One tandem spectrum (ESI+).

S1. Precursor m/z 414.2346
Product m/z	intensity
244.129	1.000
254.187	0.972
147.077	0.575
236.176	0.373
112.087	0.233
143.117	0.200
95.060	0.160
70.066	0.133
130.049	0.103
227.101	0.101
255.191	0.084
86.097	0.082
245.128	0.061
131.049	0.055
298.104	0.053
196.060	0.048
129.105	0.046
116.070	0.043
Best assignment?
C18H32N5O6+; most likely C18H31N5O6 as [M+H]+. No structure assigned. Class: Polypeptides. Confidence 0.99. Retention 63 s.
Peak assignments: 70.066 = C4H8N+; 86.097 = C5H12N+; 95.060 = C5H7N2+; 112.087 = C5H10N3+; 116.070 = C5H10NO2+; 130.049 = C5H8NO3+; 131.049 = C9H7O+; 147.077 = C5H11N2O3+; 196.060 = C9H10NO4+; 227.101 = C8H13N5O3+•; 236.176 = C13H22N3O+ (C5H10N2O5 lost); 244.129 = C10H18N3O4+ (C8H14N2O2 lost); 298.104 = C12H16N3O6+ (C6H16N2 lost)
Chance of each structure for C18H31N5O6 [M+H]+: CCC(C)C(NC(=O)CN)C(=O)N1CCCC1C(=O)NC(CCC(N)=O)C(=O)O (in silico), p=8%; CC(C)CC(NC(=O)CN)C(=O)N1CCCC1C(=O)NC(CCC(N)=O)C(=O)O (in silico), p=5%; not listed, p=87%

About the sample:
Source given for the study: food metagenome
Mass spectrometer: maXis
Study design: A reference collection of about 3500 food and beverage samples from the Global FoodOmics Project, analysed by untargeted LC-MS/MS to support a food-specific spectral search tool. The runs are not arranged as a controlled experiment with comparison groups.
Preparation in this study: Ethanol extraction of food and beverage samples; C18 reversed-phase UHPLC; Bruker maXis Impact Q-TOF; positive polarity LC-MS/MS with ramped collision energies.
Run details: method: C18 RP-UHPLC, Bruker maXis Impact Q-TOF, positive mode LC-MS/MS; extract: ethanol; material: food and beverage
Title: Global Foodomics dataset 3500
